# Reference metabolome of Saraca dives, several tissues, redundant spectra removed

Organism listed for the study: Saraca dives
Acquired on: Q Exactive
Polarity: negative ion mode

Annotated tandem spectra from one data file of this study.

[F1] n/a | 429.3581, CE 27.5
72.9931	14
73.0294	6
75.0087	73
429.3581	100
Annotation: Tentative composition C25H49O5-. Estimated probability 0.76.
Peaks: 72.9931 C2HO3- | 73.0294 C3H5O2- | 75.0087 C2H3O3- | 429.3581 C25H49O5- precursor

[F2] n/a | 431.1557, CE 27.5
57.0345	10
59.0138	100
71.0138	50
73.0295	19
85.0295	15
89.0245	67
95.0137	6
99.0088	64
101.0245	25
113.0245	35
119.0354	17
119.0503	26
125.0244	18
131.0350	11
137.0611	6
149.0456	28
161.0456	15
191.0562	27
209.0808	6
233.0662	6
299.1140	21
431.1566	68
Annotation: C19H28O11, seen as [M-H]-. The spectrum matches osmanthuside H, O(CCc1ccc(O)cc1)C1OC(COC2OCC(O)(CO)C2O)C(O)C(O)C1O (MSI level 2). Could also be Darendoside A (OCC1OC(OCCc2ccc(O)cc2)C(OC2OCC(O)(CO)C2O)C(O)C1O). (Organooxygen compounds).
Peaks: 57.0345 C3H5O- | 59.0138 C2H3O2- | 71.0138 C3H3O2- | 73.0295 C3H5O2- | 85.0295 C4H5O2- | 89.0245 C3H5O3- | 95.0137 C5H3O2- | 99.0088 C4H3O3- | 101.0245 C4H5O3- | 113.0245 C5H5O3- | 119.0354 C4H7O4- | 119.0503 C8H7O- | 125.0244 C6H5O3- | 131.0350 C5H7O4- | 137.0611 C8H9O2- | 149.0456 C5H9O5- | 161.0456 C6H9O5- | 191.0562 C7H11O6- | 233.0662 C9H13O7- (loss of C10H14O4) | 299.1140 C14H19O7- (loss of C5H8O4) | 431.1566 C19H27O11- precursor

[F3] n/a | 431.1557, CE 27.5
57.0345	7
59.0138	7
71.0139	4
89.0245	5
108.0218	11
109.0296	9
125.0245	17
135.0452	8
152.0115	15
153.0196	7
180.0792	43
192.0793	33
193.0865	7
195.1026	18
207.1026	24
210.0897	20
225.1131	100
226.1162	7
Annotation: C19H27O11-; most likely C19H28O11 as [M-H]-. No structure assigned. Estimated probability 0.93.
Peaks: 57.0345 C3H5O- | 59.0138 C2H3O2- | 71.0139 C3H3O2- | 89.0245 C3H5O3- | 108.0218 C6H4O2-• | 109.0296 C6H5O2- | 125.0245 C6H5O3- | 135.0452 C8H7O2- | 152.0115 C7H4O4-• | 153.0196 C7H5O4- | 180.0792 C10H12O3-• | 192.0793 C11H12O3-• | 193.0865 C11H13O3- | 195.1026 C11H15O3- | 207.1026 C12H15O3- | 210.0897 C11H14O4-• | 225.1131 C12H17O4-

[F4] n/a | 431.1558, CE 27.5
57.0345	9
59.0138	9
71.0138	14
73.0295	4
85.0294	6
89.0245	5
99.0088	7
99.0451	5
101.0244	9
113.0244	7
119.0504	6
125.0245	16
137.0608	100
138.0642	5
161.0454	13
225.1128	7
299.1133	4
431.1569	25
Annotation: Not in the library, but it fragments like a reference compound (CC(CCc1ccc(O)cc1)OC1OC(COC2OCC(O)(CO)C2O)C(O)C(O)C1O) offset by -28.0313 = -C2H4. Likely C19H28O11, observed as [M-H]-. Treat the relationship as a lead only.
Peaks: 57.0345 C3H5O- | 59.0138 C2H3O2- | 71.0138 C3H3O2- | 73.0295 C3H5O2- | 85.0294 C4H5O2- | 89.0245 C3H5O3- | 99.0088 C4H3O3- | 99.0451 C5H7O2- | 101.0244 C4H5O3- | 113.0244 C5H5O3- | 125.0245 C6H5O3- | 137.0608 C8H9O2- | 161.0454 C6H9O5- | 299.1133 C14H19O7- (loss of C5H8O4) | 431.1569 C19H27O11- precursor

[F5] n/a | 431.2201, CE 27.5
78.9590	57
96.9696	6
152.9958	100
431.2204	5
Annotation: [M-H]- of LPA 18:3, C21H37O7P. Estimated probability 0.97.
Peaks: 78.9590 O3P- | 96.9696 H2O4P- | 152.9958 C3H6O5P- | 431.2204 C21H36O7P- precursor

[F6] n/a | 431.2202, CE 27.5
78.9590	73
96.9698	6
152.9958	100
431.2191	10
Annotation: [M-H]- of LPA 18:3, C21H37O7P. Estimated probability 0.97.
Peaks: 78.9590 O3P- | 96.9698 H2O4P- | 152.9958 C3H6O5P- | 431.2191 C21H36O7P- precursor

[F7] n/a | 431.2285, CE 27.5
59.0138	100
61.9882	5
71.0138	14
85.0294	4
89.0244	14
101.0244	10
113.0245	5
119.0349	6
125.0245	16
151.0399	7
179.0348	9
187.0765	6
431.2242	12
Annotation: The ion is C21H35O9-. Estimated probability 1.00.
Peaks: 59.0138 C2H3O2- | 71.0138 C3H3O2- | 85.0294 C4H5O2- | 89.0244 C3H5O3- | 101.0244 C4H5O3- | 113.0245 C5H5O3- | 119.0349 C4H7O4- | 125.0245 C6H5O3- | 151.0399 C8H7O3- | 179.0348 C9H7O4- | 187.0765 C12H11O2- | 431.2242 C21H35O9- precursor

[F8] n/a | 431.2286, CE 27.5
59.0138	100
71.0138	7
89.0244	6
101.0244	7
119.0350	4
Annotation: The ion is C21H35O9-. Estimated probability 1.00.
Peaks: 59.0138 C2H3O2- | 71.0138 C3H3O2- | 89.0244 C3H5O3- | 101.0244 C4H5O3- | 119.0350 C4H7O4-

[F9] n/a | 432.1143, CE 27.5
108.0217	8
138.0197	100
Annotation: C17H22NO12-; most likely C17H23NO12 as [M-H]-. No structure assigned. Estimated probability 0.98.
Peaks: 138.0197 C6H4NO3-
Possible structures for C17H23NO12 [M-H]- (probability): O=[N+]([O-])c1ccc(OC2OC(COC3OCC(O)C(O)C3O)C(O)C(O)C2O)cc1 0.46 | O=[N+]([O-])c1ccc(OC2OC(COC3OC(CO)C(O)C3O)C(O)C(O)C2O)cc1 0.08 | O=[N+]([O-])c1ccc(OC2OC(COC3OCC(O)(CO)C3O)C(O)C(O)C2O)cc1 (in silico) 0.04 | other 0.42

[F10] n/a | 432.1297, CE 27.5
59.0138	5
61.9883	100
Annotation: Formula only (level 4): ion C21H22NO9-; adduct uncertain.
Peaks: 59.0138 C2H3O2-

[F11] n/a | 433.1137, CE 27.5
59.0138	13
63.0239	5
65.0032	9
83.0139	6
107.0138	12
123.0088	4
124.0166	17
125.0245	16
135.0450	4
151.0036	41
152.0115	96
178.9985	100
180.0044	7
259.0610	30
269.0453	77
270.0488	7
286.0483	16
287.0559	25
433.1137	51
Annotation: Engeletin, C21H22O10, [M-H]-, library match (level 2). SMILES CC1OC(OC2C(=O)c3c(O)cc(O)cc3OC2c2ccc(O)cc2)C(O)C(O)C1O No standard was run, so an isomer is possible.
Peaks: 59.0138 C2H3O2- | 63.0239 C5H3- | 65.0032 C4HO- | 83.0139 C4H3O2- | 124.0166 C6H4O3-• | 125.0245 C6H5O3- | 135.0450 C8H7O2- | 152.0115 C7H4O4-• | 259.0610 C14H11O5- (loss of C7H10O5) | 269.0453 C15H9O5- (loss of C6H12O5) | 286.0483 C15H10O6-• | 287.0559 C15H11O6- (loss of C6H10O4) | 433.1137 C21H21O10- precursor

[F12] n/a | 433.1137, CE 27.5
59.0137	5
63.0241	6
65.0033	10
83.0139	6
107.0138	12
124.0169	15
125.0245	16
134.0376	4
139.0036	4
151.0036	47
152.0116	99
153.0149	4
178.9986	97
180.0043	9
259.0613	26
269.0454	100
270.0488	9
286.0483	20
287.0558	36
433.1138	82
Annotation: [M-H]-, C21H22O10, CC1OC(OC2C(=O)c3c(O)cc(O)cc3OC2c2ccc(O)cc2)C(O)C(O)C1O, Engeletin [level 2] Isomers are not excluded.
Peaks: 59.0137 C2H3O2- | 63.0241 C5H3- | 65.0033 C4HO- | 83.0139 C4H3O2- | 124.0169 C6H4O3-• | 125.0245 C6H5O3- | 152.0116 C7H4O4-• | 259.0613 C14H11O5- (loss of C7H10O5) | 269.0454 C15H9O5- (loss of C6H12O5) | 286.0483 C15H10O6-• | 287.0558 C15H11O6- (loss of C6H10O4) | 433.1138 C21H21O10- precursor

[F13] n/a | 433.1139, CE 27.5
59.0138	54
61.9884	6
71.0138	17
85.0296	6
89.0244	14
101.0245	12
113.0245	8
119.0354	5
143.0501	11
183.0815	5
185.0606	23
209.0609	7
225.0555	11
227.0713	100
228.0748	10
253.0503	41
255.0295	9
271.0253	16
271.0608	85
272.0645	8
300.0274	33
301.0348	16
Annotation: The ion is C21H21O10-. Estimated probability 0.99.
Peaks: 59.0138 C2H3O2- | 71.0138 C3H3O2- | 85.0296 C4H5O2- | 89.0244 C3H5O3- | 101.0245 C4H5O3- | 113.0245 C5H5O3- | 119.0354 C4H7O4- | 143.0501 C10H7O- | 183.0815 C13H11O- | 185.0606 C12H9O2- | 209.0609 C14H9O2- | 225.0555 C14H9O3- | 227.0713 C14H11O3- | 253.0503 C15H9O4- (loss of C6H12O6) | 271.0608 C15H11O5- (loss of C6H10O5) | 300.0274 C15H8O7-•

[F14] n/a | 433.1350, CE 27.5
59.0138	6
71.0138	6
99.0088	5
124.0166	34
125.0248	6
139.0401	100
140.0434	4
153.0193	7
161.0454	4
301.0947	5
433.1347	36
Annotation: The ion is C18H25O12-. Estimated probability 1.00.
Peaks: 59.0138 C2H3O2- | 71.0138 C3H3O2- | 99.0088 C4H3O3- | 124.0166 C6H4O3-• | 125.0248 C6H5O3- | 139.0401 C7H7O3- | 153.0193 C7H5O4- | 161.0454 C6H9O5- | 433.1347 C18H25O12- precursor

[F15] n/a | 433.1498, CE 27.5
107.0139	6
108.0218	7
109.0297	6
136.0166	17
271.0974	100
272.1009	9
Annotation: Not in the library, but it fragments like Asebotin (COc1cc(O)c(C(=O)CCc2ccc(O)cc2)c(OC2OC(CO)C(O)C(O)C2O)c1) offset by -15.9949 = -O. Likely C22H26O9, observed as [M-H]-. Most simply one oxygen fewer (a deoxy form), position undetermined. The scaffold is a hypothesis.
Peaks: 109.0297 C6H5O2- | 136.0166 C7H4O3-• | 271.0974 C16H15O4- (loss of C6H10O5)

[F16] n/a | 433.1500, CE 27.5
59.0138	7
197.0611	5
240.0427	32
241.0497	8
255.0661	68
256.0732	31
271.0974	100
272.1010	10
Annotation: C22H25O9-; most likely C22H26O9 as [M-H]-. No structure assigned. Estimated probability 0.96.
Peaks: 59.0138 C2H3O2- | 197.0611 C13H9O2- | 240.0427 C14H8O4-• | 255.0661 C15H11O4- (loss of C7H14O5) | 271.0974 C16H15O4- (loss of C6H10O5)

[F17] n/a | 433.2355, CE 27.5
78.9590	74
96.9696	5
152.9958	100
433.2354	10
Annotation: C21H38O7P-; most likely C21H39O7P as [M-H]-. No structure assigned. Class: Glycerophospholipids. Estimated probability 1.00.
Peaks: 78.9590 O3P- | 96.9696 H2O4P- | 152.9958 C3H6O5P- | 433.2354 C21H38O7P- precursor

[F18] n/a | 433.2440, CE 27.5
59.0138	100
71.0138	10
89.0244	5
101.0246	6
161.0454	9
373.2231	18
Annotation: The ion is C21H37O9-. Estimated probability 0.99.
Peaks: 59.0138 C2H3O2- | 71.0138 C3H3O2- | 89.0244 C3H5O3- | 101.0246 C4H5O3- | 161.0454 C6H9O5- | 373.2231 C19H33O7- (loss of C2H4O2)

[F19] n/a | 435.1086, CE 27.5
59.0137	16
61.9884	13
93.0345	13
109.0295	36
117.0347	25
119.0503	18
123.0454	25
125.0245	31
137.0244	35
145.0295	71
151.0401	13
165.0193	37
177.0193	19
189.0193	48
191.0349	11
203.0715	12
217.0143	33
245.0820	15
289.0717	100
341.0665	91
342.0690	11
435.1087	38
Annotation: The ion is C24H19O8-. Class: Flavonoids. Estimated probability 1.00.
Peaks: 59.0137 C2H3O2- | 93.0345 C6H5O- | 109.0295 C6H5O2- | 117.0347 C8H5O- | 119.0503 C8H7O- | 123.0454 C7H7O2- | 125.0245 C6H5O3- | 137.0244 C7H5O3- | 145.0295 C9H5O2- | 151.0401 C8H7O3- | 165.0193 C8H5O4- | 177.0193 C9H5O4- | 191.0349 C10H7O4- | 203.0715 C12H11O3- | 245.0820 C14H13O4- (loss of C10H6O4) | 289.0717 C15H13O6- (loss of C9H6O2) | 341.0665 C18H13O7- (loss of C6H6O) | 435.1087 C24H19O8- precursor

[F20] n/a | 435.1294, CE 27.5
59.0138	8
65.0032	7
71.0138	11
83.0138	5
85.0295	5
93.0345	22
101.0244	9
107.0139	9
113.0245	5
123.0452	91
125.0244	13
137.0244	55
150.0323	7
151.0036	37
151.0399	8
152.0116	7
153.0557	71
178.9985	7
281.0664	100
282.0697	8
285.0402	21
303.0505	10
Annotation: The ion is C21H23O10-. Estimated probability 1.00.
Peaks: 59.0138 C2H3O2- | 65.0032 C4HO- | 71.0138 C3H3O2- | 83.0138 C4H3O2- | 85.0295 C4H5O2- | 93.0345 C6H5O- | 101.0244 C4H5O3- | 113.0245 C5H5O3- | 123.0452 C7H7O2- | 125.0244 C6H5O3- | 137.0244 C7H5O3- | 151.0399 C8H7O3- | 153.0557 C8H9O3- | 281.0664 C13H13O7- (loss of C8H10O3) | 285.0402 C15H9O6- (loss of C6H14O4) | 303.0505 C15H11O7- (loss of C6H12O3)

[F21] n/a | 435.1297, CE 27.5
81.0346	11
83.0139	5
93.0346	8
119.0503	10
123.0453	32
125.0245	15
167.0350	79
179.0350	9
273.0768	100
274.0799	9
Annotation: Putatively Phloridzin (C21H24O10, [M-H]-): O=C(CCc1ccc(O)cc1)c1c(O)cc(O)cc1OC1OC(CO)C(O)C(O)C1O Isomers are not excluded.
Peaks: 81.0346 C5H5O- | 83.0139 C4H3O2- | 93.0346 C6H5O- | 119.0503 C8H7O- | 123.0453 C7H7O2- | 125.0245 C6H5O3- | 167.0350 C8H7O4- | 179.0350 C9H7O4- | 273.0768 C15H13O5- (loss of C6H10O5)

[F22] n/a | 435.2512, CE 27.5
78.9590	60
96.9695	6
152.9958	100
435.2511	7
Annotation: C21H41O7P, seen as [M-H]-: LPA 18:1. Belongs to lysophosphatidic acid.
Peaks: 78.9590 O3P- | 96.9695 H2O4P- | 152.9958 C3H6O5P- | 435.2511 C21H40O7P- precursor

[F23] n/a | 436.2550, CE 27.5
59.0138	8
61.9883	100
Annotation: Precursor ion composition C20H38NO9-; no structure assigned.
Peaks: 59.0138 C2H3O2-

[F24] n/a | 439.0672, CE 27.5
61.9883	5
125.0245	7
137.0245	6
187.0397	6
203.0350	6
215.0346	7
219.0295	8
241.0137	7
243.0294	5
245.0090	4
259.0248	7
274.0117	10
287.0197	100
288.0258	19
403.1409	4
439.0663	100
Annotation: C22H15O10-; most likely C22H16O10 as [M-H]-. No structure assigned. Class: Flavonoids. Estimated probability 1.00.
Peaks: 125.0245 C6H5O3- | 137.0245 C7H5O3- | 187.0397 C11H7O3- | 203.0350 C11H7O4- | 215.0346 C12H7O4- | 219.0295 C11H7O5- | 243.0294 C13H7O5- (loss of C9H8O5) | 259.0248 C13H7O6- (loss of C9H8O4) | 439.0663 C22H15O10- precursor

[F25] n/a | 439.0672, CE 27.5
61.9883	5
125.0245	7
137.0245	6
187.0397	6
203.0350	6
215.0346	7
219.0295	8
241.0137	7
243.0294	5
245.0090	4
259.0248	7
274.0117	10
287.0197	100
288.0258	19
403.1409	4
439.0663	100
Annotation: C22H15O10-; most likely C22H16O10 as [M-H]-. No structure assigned. Class: Flavonoids. Estimated probability 1.00.
Peaks: 125.0245 C6H5O3- | 137.0245 C7H5O3- | 187.0397 C11H7O3- | 203.0350 C11H7O4- | 215.0346 C12H7O4- | 219.0295 C11H7O5- | 243.0294 C13H7O5- (loss of C9H8O5) | 259.0248 C13H7O6- (loss of C9H8O4) | 439.0663 C22H15O10- precursor
